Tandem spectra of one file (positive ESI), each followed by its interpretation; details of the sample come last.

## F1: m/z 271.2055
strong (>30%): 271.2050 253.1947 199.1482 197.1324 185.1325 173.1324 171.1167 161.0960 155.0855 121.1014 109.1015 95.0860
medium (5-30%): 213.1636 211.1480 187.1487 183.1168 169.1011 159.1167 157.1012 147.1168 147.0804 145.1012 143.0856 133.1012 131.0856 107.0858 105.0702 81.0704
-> The ion is C19H27O+. Eluted at 7.4 min.
Annotated peaks: 81.0704 C6H9+ (loss of C13H18O); 95.0860 C7H11+ (loss of C12H16O); 105.0702 C8H9+ (loss of C11H18O); 107.0858 C8H11+ (loss of C11H16O); 109.1015 C8H13+ (loss of C11H14O); 143.0856 C11H11+ (loss of C8H16O); 155.0855 C12H11+ (loss of C7H16O); 161.0960 C11H13O+ (loss of C8H14); 169.1011 C13H13+ (loss of C6H14O); 183.1168 C14H15+ (loss of C5H12O); 185.1325 C14H17+ (loss of C5H10O); 187.1487 C14H19+ (loss of C5H8O); 197.1324 C15H17+ (loss of C4H10O); 199.1482 C15H19+ (loss of C4H8O); 211.1480 C16H19+ (loss of C3H8O); 213.1636 C16H21+ (loss of C3H6O); 253.1947 C19H25+ (loss of H2O); 271.2050 C19H27O+ precursor

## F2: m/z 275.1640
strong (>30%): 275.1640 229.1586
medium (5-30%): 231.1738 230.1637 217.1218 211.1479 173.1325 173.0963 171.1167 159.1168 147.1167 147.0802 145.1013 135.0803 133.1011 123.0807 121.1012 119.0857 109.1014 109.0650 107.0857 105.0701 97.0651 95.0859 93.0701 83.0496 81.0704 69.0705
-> The ion is C17H23O3+. Eluted at 7.4 min.
Annotated peaks: 69.0705 C5H9+; 81.0704 C6H9+ (loss of C11H14O3); 83.0496 C5H7O+ (loss of C12H16O2); 93.0701 C7H9+ (loss of C10H14O3); 95.0859 C7H11+ (loss of C10H12O3); 97.0651 C6H9O+ (loss of C11H14O2); 105.0701 C8H9+ (loss of C9H14O3); 107.0857 C8H11+ (loss of C9H12O3); 109.0650 C7H9O+ (loss of C10H14O2); 109.1014 C8H13+ (loss of C9H10O3); 119.0857 C9H11+ (loss of C8H12O3); 123.0807 C8H11O+ (loss of C9H12O2); 135.0803 C9H11O+ (loss of C8H12O2); 173.0963 C12H13O+ (loss of C5H10O2); 211.1479 C16H19+ (loss of CH2O2 + H2O); 217.1218 C14H17O2+ (loss of C3H6O); 229.1586 C16H21O+ (loss of CH2O2); 231.1738 C16H23O+ (loss of CO2); 275.1640 C17H23O3+ precursor

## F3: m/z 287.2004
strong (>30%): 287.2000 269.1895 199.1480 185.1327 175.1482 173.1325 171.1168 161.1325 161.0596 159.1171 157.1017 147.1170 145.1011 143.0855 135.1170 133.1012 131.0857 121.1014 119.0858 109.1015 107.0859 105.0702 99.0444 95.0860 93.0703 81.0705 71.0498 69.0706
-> The ion is C19H27O2+. Eluted at 7.4 min.
Annotated peaks: 69.0706 C5H9+; 71.0498 C4H7O+; 81.0705 C6H9+; 93.0703 C7H9+ (loss of C12H18O2); 95.0860 C7H11+ (loss of C12H16O2); 99.0444 C5H7O2+ (loss of C14H20); 105.0702 C8H9+ (loss of C11H18O2); 107.0859 C8H11+ (loss of C11H16O2); 109.1015 C8H13+ (loss of C11H14O2); 119.0858 C9H11+ (loss of C10H16O2); 143.0855 C11H11+ (loss of C8H16O2); 161.0596 C10H9O2+ (loss of C9H18); 161.1325 C12H17+ (loss of C7H10O2); 175.1482 C13H19+ (loss of C6H8O2); 185.1327 C14H17+ (loss of C5H10O2); 199.1480 C15H19+ (loss of C4H8O2); 269.1895 C19H25O+ (loss of H2O); 287.2000 C19H27O2+ precursor

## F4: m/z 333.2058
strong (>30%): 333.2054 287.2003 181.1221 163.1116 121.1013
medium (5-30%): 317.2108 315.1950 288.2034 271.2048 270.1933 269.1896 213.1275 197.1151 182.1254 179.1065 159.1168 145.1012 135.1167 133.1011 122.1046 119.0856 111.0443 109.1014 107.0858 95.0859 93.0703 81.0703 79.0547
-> Likely formula C20H28O4 ([M+H]+, ion C20H29O4+). Eluted at 7.4 min.
Annotated peaks: 79.0547 C6H7+; 81.0703 C6H9+; 93.0703 C7H9+; 95.0859 C7H11+; 107.0858 C8H11+; 109.1014 C8H13+; 111.0443 C6H7O2+; 119.0856 C9H11+; 163.1116 C11H15O+ (loss of C9H14O3); 179.1065 C11H15O2+ (loss of C9H14O2); 181.1221 C11H17O2+ (loss of C9H12O2); 213.1275 C15H17O+ (loss of C5H12O3); 269.1896 C19H25O+ (loss of CH2O2 + H2O); 287.2003 C19H27O2+ (loss of CH2O2); 315.1950 C20H27O3+ (loss of H2O); 333.2054 C20H29O4+ precursor
Candidates for C20H28O4 [M+H]+, with the chance of each: pinusolidic acid, C=C1CCC2C(C)(C(=O)O)CCCC2(C)C1CCC1=CCOC1=O 6%; Premarrubiin, CC1CC2OC(=O)C3(C)CCCC(C)(C23)C12CCC1(C=COC1)O2 5%; CC1CCC2C3(C)CCCC2(OC3=O)C1(C)CCC1=CC(=O)OC1 4%; none of these 85%

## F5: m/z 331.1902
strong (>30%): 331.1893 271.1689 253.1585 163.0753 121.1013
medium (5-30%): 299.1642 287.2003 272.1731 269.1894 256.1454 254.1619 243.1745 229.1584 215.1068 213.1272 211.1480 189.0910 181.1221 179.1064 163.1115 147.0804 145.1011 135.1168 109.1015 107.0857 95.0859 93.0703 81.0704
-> Likely formula C20H26O4 ([M+H]+, ion C20H27O4+). Eluted at 7.4 min.
Annotated peaks: 81.0704 C6H9+; 93.0703 C7H9+; 95.0859 C7H11+; 107.0857 C8H11+; 109.1015 C8H13+; 163.0753 C10H11O2+ (loss of C10H16O2); 163.1115 C11H15O+ (loss of C9H12O3); 179.1064 C11H15O2+ (loss of C9H12O2); 181.1221 C11H17O2+ (loss of C9H10O2); 189.0910 C12H13O2+ (loss of C8H14O2); 211.1480 C16H19+ (loss of C4H8O4); 213.1272 C15H17O+ (loss of C5H10O3); 215.1068 C14H15O2+ (loss of C6H12O2); 229.1584 C16H21O+ (loss of C4H6O3); 243.1745 C17H23O+ (loss of C3H4O3); 253.1585 C18H21O+ (loss of C2H6O3); 256.1454 C17H20O2+•; 271.1689 C18H23O2+ (loss of C2H4O2); 287.2003 C19H27O2+ (loss of CO2); 299.1642 C19H23O3+ (loss of CH4O); 331.1893 C20H27O4+ precursor
Candidates for C20H26O4 [M+H]+, with the chance of each: COC(=O)C1(C)CCCC2(C)C(=O)C=CC3CC(=CC3=O)CCC21 (in silico) 8%; COC(=O)C1(C)CCCC2(C)C3Cc4occc4C(=O)C3CCC12 4%; none of these 88%

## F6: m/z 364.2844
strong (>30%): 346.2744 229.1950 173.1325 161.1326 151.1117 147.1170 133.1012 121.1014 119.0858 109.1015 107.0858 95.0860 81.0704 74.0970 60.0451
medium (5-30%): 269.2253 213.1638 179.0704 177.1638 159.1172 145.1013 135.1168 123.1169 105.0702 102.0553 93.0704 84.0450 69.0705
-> The ion is C22H38NO3+. Eluted at 7.4 min.
Annotated peaks: 60.0451 C2H6NO+; 69.0705 C5H9+; 74.0970 C4H12N+; 81.0704 C6H9+; 84.0450 C4H6NO+; 93.0704 C7H9+; 95.0860 C7H11+; 102.0553 C4H8NO2+; 105.0702 C8H9+; 107.0858 C8H11+; 109.1015 C8H13+; 119.0858 C9H11+; 151.1117 C10H15O+; 161.1326 C12H17+; 177.1638 C13H21+ (loss of C9H17NO3); 179.0704 C10H11O3+ (loss of C12H27N); 229.1950 C17H25+ (loss of C5H13NO3); 346.2744 C22H36NO2+ (loss of H2O)

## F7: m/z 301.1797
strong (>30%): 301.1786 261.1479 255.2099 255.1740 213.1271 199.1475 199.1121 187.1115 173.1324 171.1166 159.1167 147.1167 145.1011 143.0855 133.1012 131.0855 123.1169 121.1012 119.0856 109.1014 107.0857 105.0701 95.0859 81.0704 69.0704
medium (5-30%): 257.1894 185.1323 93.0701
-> The ion is C19H25O3+. Eluted at 7.5 min.
Annotated peaks: 69.0704 C5H9+; 81.0704 C6H9+; 93.0701 C7H9+; 95.0859 C7H11+; 105.0701 C8H9+ (loss of C11H16O3); 107.0857 C8H11+ (loss of C11H14O3); 109.1014 C8H13+ (loss of C11H12O3); 119.0856 C9H11+ (loss of C10H14O3); 143.0855 C11H11+ (loss of C8H14O3); 185.1323 C14H17+ (loss of C5H8O3); 187.1115 C13H15O+ (loss of C6H10O2); 199.1121 C14H15O+ (loss of C5H10O2); 199.1475 C15H19+ (loss of C4H6O3); 213.1271 C15H17O+ (loss of C4H8O2); 255.1740 C18H23O+ (loss of CH2O2); 257.1894 C18H25O+ (loss of CO2); 261.1479 C16H21O3+ (loss of C3H4); 301.1786 C19H25O3+ precursor

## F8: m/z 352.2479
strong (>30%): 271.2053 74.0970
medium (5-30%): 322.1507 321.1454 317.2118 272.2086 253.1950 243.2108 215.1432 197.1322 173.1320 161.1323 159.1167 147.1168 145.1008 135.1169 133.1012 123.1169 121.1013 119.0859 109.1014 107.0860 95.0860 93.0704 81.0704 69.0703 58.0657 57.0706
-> The ion is C20H34NO4+. Eluted at 7.5 min.
Annotated peaks: 57.0706 C4H9+; 69.0703 C5H9+; 81.0704 C6H9+; 93.0704 C7H9+; 95.0860 C7H11+; 107.0860 C8H11+; 109.1014 C8H13+; 119.0859 C9H11+; 161.1323 C12H17+ (loss of C8H17NO4); 243.2108 C18H27+ (loss of C2H7NO4); 253.1950 C19H25+ (loss of CH9NO4); 271.2053 C19H27O+ (loss of CH7NO3); 317.2118 C20H29O3+ (loss of H2O + NH3)

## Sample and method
Source given for the study: environmental samples
MS platform: Q Exactive HF
Preparation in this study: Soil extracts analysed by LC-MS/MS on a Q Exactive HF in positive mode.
Setting: forest
Material: forest soil
Method: positive mode LC-MS/MS, Q Exactive HF
Project: Tuebingen Forest Soil Meta-Metabolome
Keywords: Soil, Meta-Metabolome
